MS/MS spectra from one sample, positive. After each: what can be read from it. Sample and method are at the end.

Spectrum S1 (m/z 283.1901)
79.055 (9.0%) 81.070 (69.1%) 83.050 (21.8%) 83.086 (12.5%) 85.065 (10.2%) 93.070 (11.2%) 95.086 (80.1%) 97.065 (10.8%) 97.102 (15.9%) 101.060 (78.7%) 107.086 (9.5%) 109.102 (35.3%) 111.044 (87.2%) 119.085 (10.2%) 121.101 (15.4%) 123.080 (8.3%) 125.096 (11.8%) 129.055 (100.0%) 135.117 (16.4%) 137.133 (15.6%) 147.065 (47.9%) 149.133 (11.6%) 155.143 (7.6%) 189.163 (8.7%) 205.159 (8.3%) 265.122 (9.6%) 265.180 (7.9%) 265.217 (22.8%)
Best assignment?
Ion C16H27O4+, likely [M+H]+ of C16H26O4; structure open. Observed at 10.0 min.
Candidates for C16H26O4 [M+H]+, with the chance of each: 6-(3,7-dimethylocta-2,6-dienoxy)-6-oxohexanoic acid, CC(C)=CCCC(C)=CCOC(=O)CCCCC(=O)O: 0.05; CCCCCC=CC=CCOC(=O)CCCCC(=O)O (in silico): 0.04; bis(3-methylbut-2-enyl) hexanedioate, CC(C)=CCOC(=O)CCCCC(=O)OCC=C(C)C: 0.04; other: 0.87
Peak assignments: m/z 79.055 C6H7+; m/z 81.070 C6H9+; m/z 83.050 C5H7O+; m/z 83.086 C6H11+; m/z 85.065 C5H9O+ loss of C11H18O3; m/z 93.070 C7H9+ loss of C9H18O4; m/z 95.086 C7H11+ loss of C9H16O4; m/z 97.065 C6H9O+ loss of C10H18O3; m/z 97.102 C7H13+ loss of C9H14O4; m/z 101.060 C5H9O2+ loss of C11H18O2; m/z 107.086 C8H11+ loss of C8H16O4; m/z 109.102 C8H13+ loss of C8H14O4; m/z 111.044 C6H7O2+ loss of C10H20O2; m/z 119.085 C9H11+ loss of C7H16O4; m/z 121.101 C9H13+ loss of C7H14O4; m/z 123.080 C8H11O+ loss of C8H16O3; m/z 125.096 C8H13O+ loss of C8H14O3; m/z 129.055 C6H9O3+ loss of C10H18O; m/z 135.117 C10H15+ loss of C6H12O4; m/z 137.133 C10H17+ loss of C6H10O4; m/z 147.065 C6H11O4+ loss of C10H16; m/z 149.133 C11H17+ loss of C5H10O4; m/z 155.143 C10H19O+ loss of C6H8O3; m/z 189.163 C14H21+ loss of C2H6O4; m/z 205.159 C14H21O+ loss of C2H6O3; m/z 265.180 C16H25O3+ loss of H2O

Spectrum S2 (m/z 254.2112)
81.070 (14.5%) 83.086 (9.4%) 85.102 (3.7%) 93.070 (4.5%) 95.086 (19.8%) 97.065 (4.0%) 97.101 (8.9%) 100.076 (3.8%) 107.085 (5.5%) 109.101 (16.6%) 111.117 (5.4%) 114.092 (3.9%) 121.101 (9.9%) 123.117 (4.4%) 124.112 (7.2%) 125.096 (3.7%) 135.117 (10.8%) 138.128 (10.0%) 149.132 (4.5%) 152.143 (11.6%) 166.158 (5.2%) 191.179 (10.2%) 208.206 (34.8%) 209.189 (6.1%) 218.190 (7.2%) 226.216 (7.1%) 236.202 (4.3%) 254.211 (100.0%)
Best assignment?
Ion formula C15H28NO2+; adduct and structure open. Observed at 10.0 min.
Peak assignments: m/z 81.070 C6H9+ loss of C9H19NO2; m/z 83.086 C6H11+ loss of C9H17NO2; m/z 85.102 C6H13+ loss of C9H15NO2; m/z 93.070 C7H9+ loss of C8H19NO2; m/z 95.086 C7H11+ loss of C8H17NO2; m/z 97.065 C6H9O+ loss of C9H19NO; m/z 97.101 C7H13+ loss of C8H15NO2; m/z 100.076 C5H10NO+ loss of C10H18O; m/z 107.085 C8H11+ loss of C7H17NO2; m/z 109.101 C8H13+ loss of C7H15NO2; m/z 111.117 C8H15+ loss of C7H13NO2; m/z 114.092 C6H12NO+ loss of C9H16O; m/z 121.101 C9H13+ loss of C6H15NO2; m/z 123.117 C9H15+ loss of C6H13NO2; m/z 124.112 C8H14N+ loss of C7H14O2; m/z 125.096 C8H13O+ loss of C7H15NO; m/z 135.117 C10H15+ loss of C5H13NO2; m/z 138.128 C9H16N+ loss of C6H12O2; m/z 149.132 C11H17+ loss of C4H11NO2; m/z 152.143 C10H18N+ loss of C5H10O2; m/z 191.179 C14H23+ loss of CH5NO2; m/z 208.206 C14H26N+ loss of CH2O2; m/z 226.216 C14H28NO+ loss of CO; m/z 236.202 C15H26NO+ loss of H2O; m/z 254.211 C15H28NO2+ precursor

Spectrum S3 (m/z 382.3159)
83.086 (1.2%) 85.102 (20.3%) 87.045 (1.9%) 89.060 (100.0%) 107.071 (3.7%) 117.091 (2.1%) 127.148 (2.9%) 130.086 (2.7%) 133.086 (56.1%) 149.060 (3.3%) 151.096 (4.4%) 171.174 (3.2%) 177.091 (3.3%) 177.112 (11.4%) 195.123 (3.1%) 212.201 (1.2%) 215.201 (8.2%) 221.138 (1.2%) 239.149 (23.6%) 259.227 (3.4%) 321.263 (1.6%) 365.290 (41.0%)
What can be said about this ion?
Ion C19H44NO6+, likely [M+NH4]+ of C19H40O6; structure open. Observed at 10.0 min.
Candidates for C19H40O6 [M+NH4]+, with the chance of each: 3,6,9,12,15-Pentaoxatetracosan-1-ol, CCCCCCCCCOCCOCCOCCOCCOCCO: 0.30; CC(C)CCCCCCOCCOCCOCCOCCOCCO: 0.05; CCCCCC(C)CCOCCOCCOCCOCCOCCO: 0.03; other: 0.62
Peak assignments: m/z 85.102 C6H13+; m/z 89.060 C4H9O2+; m/z 133.086 C6H13O3+; m/z 151.096 C6H15O4+; m/z 177.112 C8H17O4+; m/z 239.149 C10H23O6+ loss of C9H21N; m/z 365.290 C19H41O6+ loss of NH3

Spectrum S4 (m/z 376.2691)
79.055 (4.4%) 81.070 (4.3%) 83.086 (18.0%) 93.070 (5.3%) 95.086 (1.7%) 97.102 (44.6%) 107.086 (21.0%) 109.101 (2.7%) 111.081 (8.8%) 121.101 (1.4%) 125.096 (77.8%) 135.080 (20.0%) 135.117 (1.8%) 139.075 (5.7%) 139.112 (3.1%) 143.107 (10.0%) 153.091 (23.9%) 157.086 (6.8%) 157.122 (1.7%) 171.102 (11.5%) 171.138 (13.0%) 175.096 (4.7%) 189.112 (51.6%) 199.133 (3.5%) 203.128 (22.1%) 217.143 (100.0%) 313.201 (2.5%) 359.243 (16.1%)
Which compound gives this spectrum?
Ion C19H38NO6+, likely [M+NH4]+ of C19H34O6; structure open. Observed at 10.1 min.
Candidates for C19H34O6 [M+NH4]+, with the chance of each: CCOC(=O)CCCCCCCC(=O)OCCCCCCCC(=O)O (in silico): 0.17; CCOC(=O)CCCCCCCOC(=O)CCCCCCCC(=O)O (in silico): 0.03; other: 0.80
Peak assignments: m/z 79.055 C6H7+; m/z 81.070 C6H9+; m/z 83.086 C6H11+; m/z 93.070 C7H9+; m/z 97.102 C7H13+; m/z 107.086 C8H11+; m/z 111.081 C7H11O+; m/z 125.096 C8H13O+; m/z 135.080 C9H11O+; m/z 139.075 C8H11O2+; m/z 143.107 C8H15O2+; m/z 153.091 C9H13O2+; m/z 157.086 C8H13O3+; m/z 171.102 C9H15O3+; m/z 171.138 C10H19O2+; m/z 175.096 C8H15O4+; m/z 189.112 C9H17O4+ loss of C10H21NO2; m/z 203.128 C10H19O4+ loss of C9H19NO2; m/z 217.143 C11H21O4+ loss of C8H17NO2; m/z 359.243 C19H35O6+ loss of NH3

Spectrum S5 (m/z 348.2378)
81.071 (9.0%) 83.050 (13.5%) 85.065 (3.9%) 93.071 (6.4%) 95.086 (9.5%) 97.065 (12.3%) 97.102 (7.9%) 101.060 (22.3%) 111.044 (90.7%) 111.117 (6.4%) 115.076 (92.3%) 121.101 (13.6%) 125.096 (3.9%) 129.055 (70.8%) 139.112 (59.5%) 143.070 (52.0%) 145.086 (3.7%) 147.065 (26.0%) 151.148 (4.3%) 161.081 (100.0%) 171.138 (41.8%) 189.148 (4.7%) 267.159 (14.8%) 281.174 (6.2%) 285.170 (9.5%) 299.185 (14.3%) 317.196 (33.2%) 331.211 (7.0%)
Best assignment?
Ion C17H34NO6+, likely [M+NH4]+ of C17H30O6; structure open. Observed at 10.2 min.
Peak assignments: m/z 81.071 C6H9+; m/z 83.050 C5H7O+; m/z 93.071 C7H9+; m/z 95.086 C7H11+; m/z 97.065 C6H9O+; m/z 97.102 C7H13+; m/z 101.060 C5H9O2+; m/z 111.044 C6H7O2+; m/z 111.117 C8H15+; m/z 115.076 C6H11O2+; m/z 121.101 C9H13+; m/z 129.055 C6H9O3+; m/z 139.112 C9H15O+; m/z 143.070 C7H11O3+; m/z 147.065 C6H11O4+; m/z 151.148 C11H19+ loss of C6H15NO6; m/z 161.081 C7H13O4+ loss of C10H21NO2; m/z 171.138 C10H19O2+ loss of C7H15NO4; m/z 189.148 C10H21O3+ loss of C7H13NO3; m/z 267.159 C15H23O4+ loss of C2H11NO2; m/z 285.170 C15H25O5+ loss of C2H9NO; m/z 299.185 C16H27O5+ loss of CH7NO; m/z 317.196 C16H29O6+ loss of CH5N; m/z 331.211 C17H31O6+ loss of NH3

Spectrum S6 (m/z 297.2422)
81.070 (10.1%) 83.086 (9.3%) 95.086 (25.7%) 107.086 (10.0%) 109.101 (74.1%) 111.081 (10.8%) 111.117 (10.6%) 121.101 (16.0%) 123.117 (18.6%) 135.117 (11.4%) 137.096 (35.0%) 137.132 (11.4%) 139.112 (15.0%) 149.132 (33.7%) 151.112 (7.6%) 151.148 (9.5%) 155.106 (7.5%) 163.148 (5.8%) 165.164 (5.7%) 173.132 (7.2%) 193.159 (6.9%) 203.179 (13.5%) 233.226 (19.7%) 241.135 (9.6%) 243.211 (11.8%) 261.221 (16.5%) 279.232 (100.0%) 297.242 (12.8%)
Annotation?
Ion formula C18H33O3+; adduct and structure open. Observed at 10.2 min.
Peak assignments: m/z 81.070 C6H9+; m/z 83.086 C6H11+; m/z 95.086 C7H11+; m/z 107.086 C8H11+ loss of C10H22O3; m/z 109.101 C8H13+ loss of C10H20O3; m/z 111.081 C7H11O+ loss of C11H22O2; m/z 111.117 C8H15+ loss of C10H18O3; m/z 121.101 C9H13+ loss of C9H20O3; m/z 123.117 C9H15+ loss of C9H18O3; m/z 135.117 C10H15+ loss of C8H18O3; m/z 137.096 C9H13O+ loss of C9H20O2; m/z 137.132 C10H17+ loss of C8H16O3; m/z 139.112 C9H15O+ loss of C9H18O2; m/z 149.132 C11H17+ loss of C7H16O3; m/z 151.112 C10H15O+ loss of C8H18O2; m/z 151.148 C11H19+ loss of C7H14O3; m/z 155.106 C9H15O2+ loss of C9H18O; m/z 163.148 C12H19+ loss of C6H14O3; m/z 165.164 C12H21+ loss of C6H12O3; m/z 193.159 C13H21O+ loss of C5H12O2; m/z 203.179 C15H23+ loss of C3H10O3; m/z 233.226 C17H29+ loss of CH2O2 + H2O; m/z 243.211 C18H27+ loss of 3 H2O; m/z 261.221 C18H29O+ loss of 2 H2O; m/z 279.232 C18H31O2+ loss of H2O; m/z 297.242 C18H33O3+ precursor

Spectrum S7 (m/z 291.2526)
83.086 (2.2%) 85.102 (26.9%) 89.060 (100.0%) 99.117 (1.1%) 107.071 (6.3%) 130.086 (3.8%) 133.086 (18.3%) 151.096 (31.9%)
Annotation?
Ion C16H35O4+, likely [M+H]+ of C16H34O4; structure open. Observed at 10.3 min.
Candidates for C16H34O4 [M+H]+, with the chance of each: 2-[2-(2-decoxyethoxy)ethoxy]ethanol, CCCCCCCCCCOCCOCCOCCO: 0.30; 2-[2-[2-(8-methylnonoxy)ethoxy]ethoxy]ethanol, CC(C)CCCCCCCOCCOCCOCCO: 0.16; 2-[2-[2-(7-methylnonoxy)ethoxy]ethoxy]ethanol, CCC(C)CCCCCCOCCOCCOCCO: 0.06; 2-[2-[2-(3-methylnonoxy)ethoxy]ethoxy]ethanol, CCCCCCC(C)CCOCCOCCOCCO: 0.06; other: 0.42
Peak assignments: m/z 85.102 C6H13+; m/z 107.071 C4H11O3+ loss of C12H24O; m/z 151.096 C6H15O4+ loss of C10H20

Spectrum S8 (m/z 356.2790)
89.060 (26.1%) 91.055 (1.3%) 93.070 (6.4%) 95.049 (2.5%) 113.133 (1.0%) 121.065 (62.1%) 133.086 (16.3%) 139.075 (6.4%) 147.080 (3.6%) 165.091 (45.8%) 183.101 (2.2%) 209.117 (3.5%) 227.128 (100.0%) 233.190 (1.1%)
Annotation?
Ion formula C20H38NO4+; adduct and structure open. Likely class: Benzene and substituted derivatives. Observed at 10.4 min.
Peak assignments: m/z 93.070 C7H9+; m/z 121.065 C8H9O+; m/z 139.075 C8H11O2+; m/z 165.091 C10H13O2+ loss of C10H25NO2; m/z 227.128 C12H19O4+ loss of C8H19N

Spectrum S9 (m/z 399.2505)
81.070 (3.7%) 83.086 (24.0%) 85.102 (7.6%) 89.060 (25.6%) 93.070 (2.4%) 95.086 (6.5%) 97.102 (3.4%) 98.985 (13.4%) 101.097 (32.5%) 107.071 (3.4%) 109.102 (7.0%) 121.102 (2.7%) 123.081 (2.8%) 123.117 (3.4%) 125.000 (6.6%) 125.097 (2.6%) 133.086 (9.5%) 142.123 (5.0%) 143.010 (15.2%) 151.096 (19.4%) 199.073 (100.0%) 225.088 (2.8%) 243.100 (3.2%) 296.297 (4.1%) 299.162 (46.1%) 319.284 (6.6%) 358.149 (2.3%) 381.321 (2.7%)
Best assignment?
Level 3: C18H39O7P | [M+H]+ | Tri(butoxyethyl)phosphate or isomer | O=P(OCCOCCCC)(OCCOCCCC)OCCOCCCC. Observed at 10.5 min.
Peak assignments: m/z 83.086 C6H11+; m/z 98.985 H4O4P+; m/z 101.097 C6H13O+; m/z 125.000 C2H6O4P+; m/z 143.010 C2H8O5P+; m/z 199.073 C6H16O5P+; m/z 225.088 C8H18O5P+ loss of C10H22O2; m/z 243.100 C8H20O6P+ loss of C10H20O; m/z 299.162 C12H28O6P+ loss of C6H12O

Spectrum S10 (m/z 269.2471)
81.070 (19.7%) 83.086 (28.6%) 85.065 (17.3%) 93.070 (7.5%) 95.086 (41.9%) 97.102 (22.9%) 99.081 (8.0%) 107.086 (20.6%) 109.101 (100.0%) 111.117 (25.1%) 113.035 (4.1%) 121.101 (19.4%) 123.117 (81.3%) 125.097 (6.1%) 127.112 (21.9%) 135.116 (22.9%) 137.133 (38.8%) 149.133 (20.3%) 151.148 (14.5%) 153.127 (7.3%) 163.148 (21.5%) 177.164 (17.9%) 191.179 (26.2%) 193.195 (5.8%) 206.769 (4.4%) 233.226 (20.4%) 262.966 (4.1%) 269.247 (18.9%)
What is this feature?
Ion C17H33O2+, likely [M+H]+ of C17H32O2; structure open. Observed at 10.5 min.
Peak assignments: m/z 81.070 C6H9+ loss of C11H24O2; m/z 83.086 C6H11+ loss of C11H22O2; m/z 85.065 C5H9O+ loss of C12H24O; m/z 93.070 C7H9+ loss of C10H24O2; m/z 95.086 C7H11+ loss of C10H22O2; m/z 97.102 C7H13+ loss of C10H20O2; m/z 99.081 C6H11O+ loss of C11H22O; m/z 107.086 C8H11+ loss of C9H22O2; m/z 109.101 C8H13+ loss of C9H20O2; m/z 111.117 C8H15+ loss of C9H18O2; m/z 121.101 C9H13+ loss of C8H20O2; m/z 123.117 C9H15+ loss of C8H18O2; m/z 125.097 C8H13O+ loss of C9H20O; m/z 127.112 C8H15O+ loss of C9H18O; m/z 135.116 C10H15+ loss of C7H18O2; m/z 137.133 C10H17+ loss of C7H16O2; m/z 151.148 C11H19+ loss of C6H14O2; m/z 153.127 C10H17O+ loss of C7H16O; m/z 191.179 C14H23+ loss of C3H10O2; m/z 193.195 C14H25+ loss of C3H8O2; m/z 233.226 C17H29+ loss of 2 H2O; m/z 269.247 C17H33O2+ precursor

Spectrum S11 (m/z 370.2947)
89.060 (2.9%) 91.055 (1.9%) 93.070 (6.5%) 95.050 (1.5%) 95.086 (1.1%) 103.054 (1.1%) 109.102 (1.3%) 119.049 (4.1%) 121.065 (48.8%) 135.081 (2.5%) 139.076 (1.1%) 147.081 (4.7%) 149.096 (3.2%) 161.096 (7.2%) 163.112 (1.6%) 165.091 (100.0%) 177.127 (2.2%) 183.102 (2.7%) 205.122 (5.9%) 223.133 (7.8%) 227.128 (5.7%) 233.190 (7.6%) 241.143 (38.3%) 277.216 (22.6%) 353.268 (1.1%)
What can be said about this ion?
Ion C21H40NO4+, likely [M+NH4]+ of C21H36O4; structure open. Likely class: Benzene and substituted derivatives. Observed at 10.6 min.
Peak assignments: m/z 93.070 C7H9+; m/z 119.049 C8H7O+; m/z 121.065 C8H9O+; m/z 147.081 C10H11O+; m/z 161.096 C11H13O+; m/z 165.091 C10H13O2+; m/z 227.128 C12H19O4+ loss of C9H21N; m/z 241.143 C13H21O4+ loss of C8H19N; m/z 277.216 C18H29O2+ loss of C3H11NO2

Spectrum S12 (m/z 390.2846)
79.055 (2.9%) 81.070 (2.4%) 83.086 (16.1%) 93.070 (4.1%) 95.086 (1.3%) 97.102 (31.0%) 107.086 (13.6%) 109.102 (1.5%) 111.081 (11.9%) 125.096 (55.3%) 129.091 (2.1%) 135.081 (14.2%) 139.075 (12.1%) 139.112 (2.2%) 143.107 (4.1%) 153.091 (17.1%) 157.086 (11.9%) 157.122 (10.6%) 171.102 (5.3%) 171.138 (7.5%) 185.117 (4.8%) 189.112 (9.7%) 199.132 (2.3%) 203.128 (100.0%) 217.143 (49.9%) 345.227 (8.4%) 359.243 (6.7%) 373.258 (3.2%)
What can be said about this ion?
Ion C20H40NO6+, likely [M+NH4]+ of C20H36O6; structure open. Observed at 10.7 min.
Peak assignments: m/z 83.086 C6H11+; m/z 93.070 C7H9+; m/z 97.102 C7H13+; m/z 107.086 C8H11+; m/z 111.081 C7H11O+; m/z 125.096 C8H13O+; m/z 135.081 C9H11O+; m/z 139.075 C8H11O2+; m/z 143.107 C8H15O2+; m/z 153.091 C9H13O2+; m/z 157.086 C8H13O3+; m/z 157.122 C9H17O2+; m/z 171.102 C9H15O3+; m/z 171.138 C10H19O2+; m/z 185.117 C10H17O3+; m/z 189.112 C9H17O4+; m/z 203.128 C10H19O4+ loss of C10H21NO2; m/z 217.143 C11H21O4+ loss of C9H19NO2; m/z 345.227 C18H33O6+ loss of C2H7N; m/z 359.243 C19H35O6+ loss of CH5N

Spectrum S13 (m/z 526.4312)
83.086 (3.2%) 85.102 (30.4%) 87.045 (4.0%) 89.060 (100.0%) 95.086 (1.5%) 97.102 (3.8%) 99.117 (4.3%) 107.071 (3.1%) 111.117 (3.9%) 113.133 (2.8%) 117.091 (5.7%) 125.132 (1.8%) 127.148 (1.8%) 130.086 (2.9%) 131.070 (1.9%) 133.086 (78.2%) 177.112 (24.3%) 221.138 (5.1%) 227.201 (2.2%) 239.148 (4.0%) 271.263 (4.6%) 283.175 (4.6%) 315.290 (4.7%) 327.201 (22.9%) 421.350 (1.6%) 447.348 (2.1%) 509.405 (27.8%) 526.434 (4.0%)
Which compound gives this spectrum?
Ion C27H60NO8+, likely [M+NH4]+ of C27H56O8; structure open. Observed at 10.8 min.
Candidates for C27H56O8 [M+NH4]+, with the chance of each: CCCCCCCCCCCCCOCCOCCOCCOCCOCCOCCOCCO: 0.19; CCCCCCCCCCCC(C)OCCOCCOCCOCCOCCOCCOCCO (in silico): 0.10; other: 0.71
Peak assignments: m/z 85.102 C6H13+; m/z 99.117 C7H15+; m/z 117.091 C6H13O2+; m/z 271.263 C17H35O2+; m/z 283.175 C12H27O7+; m/z 327.201 C14H31O8+ loss of C13H29N; m/z 509.405 C27H57O8+ loss of NH3; m/z 526.434 C27H60NO8+ precursor

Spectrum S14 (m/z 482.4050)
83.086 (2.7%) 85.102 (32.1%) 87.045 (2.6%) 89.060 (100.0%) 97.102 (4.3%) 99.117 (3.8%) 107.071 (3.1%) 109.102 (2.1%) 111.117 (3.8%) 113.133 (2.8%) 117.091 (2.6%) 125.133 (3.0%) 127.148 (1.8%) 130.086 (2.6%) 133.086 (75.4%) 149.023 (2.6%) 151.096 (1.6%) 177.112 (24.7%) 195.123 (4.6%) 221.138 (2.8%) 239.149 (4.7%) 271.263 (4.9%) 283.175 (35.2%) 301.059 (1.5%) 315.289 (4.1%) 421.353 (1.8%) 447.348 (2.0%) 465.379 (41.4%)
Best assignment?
Ion C25H56NO7+, likely [M+NH4]+ of C25H52O7; structure open. Likely class: Organooxygen compounds. Observed at 10.9 min.
Candidates for C25H52O7 [M+NH4]+, with the chance of each: CCCCCCCCCCCCCOCCOCCOCCOCCOCCOCCO: 0.30; CC(C)CCCCCCCCCCOCCOCCOCCOCCOCCOCCO: 0.09; other: 0.61
Peak assignments: m/z 85.102 C6H13+; m/z 97.102 C7H13+; m/z 195.123 C8H19O5+; m/z 239.149 C10H23O6+; m/z 283.175 C12H27O7+ loss of C13H29N; m/z 465.379 C25H53O7+ loss of NH3

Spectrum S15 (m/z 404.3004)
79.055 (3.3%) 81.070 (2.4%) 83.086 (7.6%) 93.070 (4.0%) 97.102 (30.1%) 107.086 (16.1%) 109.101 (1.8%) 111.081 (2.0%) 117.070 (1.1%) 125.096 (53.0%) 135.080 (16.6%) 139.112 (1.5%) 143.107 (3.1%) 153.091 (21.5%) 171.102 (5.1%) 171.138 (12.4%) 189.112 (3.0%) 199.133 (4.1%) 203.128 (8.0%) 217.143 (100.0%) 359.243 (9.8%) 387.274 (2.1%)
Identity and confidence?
Ion C21H42NO6+, likely [M+NH4]+ of C21H38O6; structure open. Observed at 10.9 min.
Candidates for C21H38O6 [M+NH4]+, with the chance of each: CCOC(=O)CCCCCCCOC(=O)CCCCCCCC(=O)OCC (in silico): 0.12; CCOC(=O)CCCCCCCC(=O)OCCCCCCCCCC(=O)O (in silico): 0.07; other: 0.81
Peak assignments: m/z 83.086 C6H11+; m/z 97.102 C7H13+; m/z 107.086 C8H11+; m/z 125.096 C8H13O+; m/z 135.080 C9H11O+; m/z 153.091 C9H13O2+; m/z 171.102 C9H15O3+; m/z 171.138 C10H19O2+; m/z 199.133 C11H19O3+; m/z 203.128 C10H19O4+; m/z 217.143 C11H21O4+ loss of C10H21NO2; m/z 359.243 C19H35O6+ loss of C2H7N

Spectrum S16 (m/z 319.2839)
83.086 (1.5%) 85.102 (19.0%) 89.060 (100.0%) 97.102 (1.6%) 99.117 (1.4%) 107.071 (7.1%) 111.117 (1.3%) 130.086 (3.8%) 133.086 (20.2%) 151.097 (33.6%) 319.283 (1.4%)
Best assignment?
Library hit: Triethylene Glycol Monododecyl Ether; C18H38O4; [M+H]+; CCCCCCCCCCCCOCCOCCOCCO. Chain isomers are possible. Observed at 10.9 min.
Peak assignments: m/z 85.102 C6H13+; m/z 97.102 C7H13+; m/z 99.117 C7H15+; m/z 107.071 C4H11O3+; m/z 111.117 C8H15+; m/z 151.097 C6H15O4+ loss of C12H24; m/z 319.283 C18H39O4+ precursor

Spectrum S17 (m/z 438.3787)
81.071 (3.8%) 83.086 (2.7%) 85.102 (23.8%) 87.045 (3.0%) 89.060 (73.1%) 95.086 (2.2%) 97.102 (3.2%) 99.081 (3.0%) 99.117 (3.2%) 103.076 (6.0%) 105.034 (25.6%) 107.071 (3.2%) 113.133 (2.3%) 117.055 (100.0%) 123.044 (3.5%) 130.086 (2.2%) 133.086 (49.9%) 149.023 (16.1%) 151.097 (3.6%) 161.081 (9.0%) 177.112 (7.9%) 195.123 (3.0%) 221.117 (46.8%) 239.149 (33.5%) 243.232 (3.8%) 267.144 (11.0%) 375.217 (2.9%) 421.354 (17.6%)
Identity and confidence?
Ion C23H52NO6+, likely [M+NH4]+ of C23H48O6; structure open. Observed at 11.0 min.
Candidates for C23H48O6 [M+NH4]+, with the chance of each: 2-[2-[2-[2-(2-tridecoxyethoxy)ethoxy]ethoxy]ethoxy]ethanol, CCCCCCCCCCCCCOCCOCCOCCOCCOCCO: 0.30; other: 0.70
Peak assignments: m/z 85.102 C6H13+; m/z 103.076 C5H11O2+; m/z 105.034 C7H5O+; m/z 117.055 C5H9O3+; m/z 161.081 C7H13O4+; m/z 239.149 C10H23O6+ loss of C13H29N; m/z 421.354 C23H49O6+ loss of NH3

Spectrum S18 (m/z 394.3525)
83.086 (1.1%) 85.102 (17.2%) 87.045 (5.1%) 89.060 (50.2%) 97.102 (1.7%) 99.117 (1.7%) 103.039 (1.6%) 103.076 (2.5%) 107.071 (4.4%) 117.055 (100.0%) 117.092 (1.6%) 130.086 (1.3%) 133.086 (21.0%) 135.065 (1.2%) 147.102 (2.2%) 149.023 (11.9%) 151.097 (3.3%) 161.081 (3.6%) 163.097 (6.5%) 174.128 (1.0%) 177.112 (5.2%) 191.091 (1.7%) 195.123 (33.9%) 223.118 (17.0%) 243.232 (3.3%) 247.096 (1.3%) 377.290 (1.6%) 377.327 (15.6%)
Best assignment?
Ion C21H48NO5+, likely [M+NH4]+ of C21H44O5; structure open. Observed at 11.0 min.
Candidates for C21H44O5 [M+NH4]+, with the chance of each: 2-[2-[2-(2-tridecoxyethoxy)ethoxy]ethoxy]ethanol, CCCCCCCCCCCCCOCCOCCOCCOCCO: 0.39; 2-[2-[2-[2-(11-methyldodecoxy)ethoxy]ethoxy]ethoxy]ethanol, CC(C)CCCCCCCCCCOCCOCCOCCOCCO: 0.11; CCCCCCCCCC(C)CCOCCOCCOCCOCCO (in silico): 0.03; other: 0.47
Peak assignments: m/z 85.102 C6H13+; m/z 87.045 C4H7O2+; m/z 107.071 C4H11O3+; m/z 117.055 C5H9O3+; m/z 163.097 C7H15O4+; m/z 195.123 C8H19O5+ loss of C13H29N; m/z 377.327 C21H45O5+ loss of NH3

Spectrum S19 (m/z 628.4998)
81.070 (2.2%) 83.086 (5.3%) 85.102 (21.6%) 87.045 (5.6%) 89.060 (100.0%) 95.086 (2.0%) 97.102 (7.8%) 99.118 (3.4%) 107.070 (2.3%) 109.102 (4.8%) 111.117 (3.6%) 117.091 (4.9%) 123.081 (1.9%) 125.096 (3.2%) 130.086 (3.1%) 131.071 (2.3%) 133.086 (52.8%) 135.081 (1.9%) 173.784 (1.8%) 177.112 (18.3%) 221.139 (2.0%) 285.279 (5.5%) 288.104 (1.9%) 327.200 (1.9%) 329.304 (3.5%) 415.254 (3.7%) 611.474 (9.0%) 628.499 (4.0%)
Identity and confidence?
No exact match. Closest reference: Polidocanol, CCCCCCCCCCCCOCCOCCOCCOCCOCCOCCOCCOCCOCCO ([M+NH4]+ 600.4681), shifted by +28.0313 (+C2H4). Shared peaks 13, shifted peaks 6. So [M+NH4]+ of C32H66O10. Reads as C2H4 more (chain two carbons longer, or two methyls). The scaffold is a hypothesis. Observed at 11.3 min.
Peak assignments: m/z 83.086 C6H11+; m/z 85.102 C6H13+; m/z 87.045 C4H7O2+; m/z 89.060 C4H9O2+; m/z 97.102 C7H13+; m/z 99.118 C7H15+; m/z 107.070 C4H11O3+; m/z 111.117 C8H15+; m/z 117.091 C6H13O2+; m/z 131.071 C6H11O3+; m/z 133.086 C6H13O3+; m/z 177.112 C8H17O4+; m/z 221.139 C10H21O5+; m/z 285.279 C18H37O2+; m/z 415.254 C18H39O10+; m/z 611.474 C32H67O10+ loss of NH3; m/z 628.499 C32H70NO10+ precursor

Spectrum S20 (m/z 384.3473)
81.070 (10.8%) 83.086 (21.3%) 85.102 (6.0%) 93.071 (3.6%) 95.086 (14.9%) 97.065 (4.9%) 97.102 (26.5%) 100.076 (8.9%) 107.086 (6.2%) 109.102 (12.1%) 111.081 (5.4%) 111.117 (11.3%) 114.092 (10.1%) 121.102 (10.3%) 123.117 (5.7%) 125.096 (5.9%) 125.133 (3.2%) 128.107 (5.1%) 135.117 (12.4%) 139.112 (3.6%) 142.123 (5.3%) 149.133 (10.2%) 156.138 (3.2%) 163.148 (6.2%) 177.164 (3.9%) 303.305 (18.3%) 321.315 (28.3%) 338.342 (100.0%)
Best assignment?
Ion C23H46NO3+, likely [M+H]+ of C23H45NO3; structure open. Observed at 11.5 min.
Candidates for C23H45NO3 [M+H]+, with the chance of each: 23-amino-23-oxotricosanoic acid, NC(=O)CCCCCCCCCCCCCCCCCCCCCC(=O)O: 0.14; other: 0.86
Peak assignments: m/z 81.070 C6H9+; m/z 83.086 C6H11+; m/z 85.102 C6H13+; m/z 95.086 C7H11+; m/z 97.065 C6H9O+; m/z 97.102 C7H13+; m/z 100.076 C5H10NO+; m/z 107.086 C8H11+; m/z 109.102 C8H13+; m/z 111.081 C7H11O+; m/z 111.117 C8H15+; m/z 114.092 C6H12NO+; m/z 121.102 C9H13+; m/z 123.117 C9H15+; m/z 125.096 C8H13O+; m/z 128.107 C7H14NO+; m/z 135.117 C10H15+; m/z 142.123 C8H16NO+; m/z 149.133 C11H17+; m/z 163.148 C12H19+; m/z 303.305 C22H39+ loss of CH7NO3; m/z 321.315 C22H41O+ loss of CH5NO2; m/z 338.342 C22H44NO+ loss of CH2O2

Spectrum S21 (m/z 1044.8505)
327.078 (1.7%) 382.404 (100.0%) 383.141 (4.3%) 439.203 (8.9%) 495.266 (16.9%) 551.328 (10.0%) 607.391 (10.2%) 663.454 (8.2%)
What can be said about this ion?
Unassigned. Observed at 11.8 min.

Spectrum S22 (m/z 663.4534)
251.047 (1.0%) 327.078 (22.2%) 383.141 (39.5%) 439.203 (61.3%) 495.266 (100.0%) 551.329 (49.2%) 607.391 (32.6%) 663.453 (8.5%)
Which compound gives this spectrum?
[M+H]+ of Tris(2,4-di-tert-butylphenyl)phosphate (C42H63O4P); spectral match. CC(C)(C)c1ccc(OP(=O)(Oc2ccc(C(C)(C)C)cc2C(C)(C)C)Oc2ccc(C(C)(C)C)cc2C(C)(C)C)c(C(C)(C)C)c1. Observed at 12.0 min.
Peak assignments: m/z 383.141 C22H24O4P+; m/z 439.203 C26H32O4P+; m/z 495.266 C30H40O4P+ loss of C12H24; m/z 551.329 C34H48O4P+ loss of C8H16; m/z 607.391 C38H56O4P+ loss of C4H8; m/z 663.453 C42H64O4P+ precursor

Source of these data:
Mass spectrometer: Q Exactive
Method: acidic mobile phase
Run type: blank
Dataset: 2D-DOM I
Accession: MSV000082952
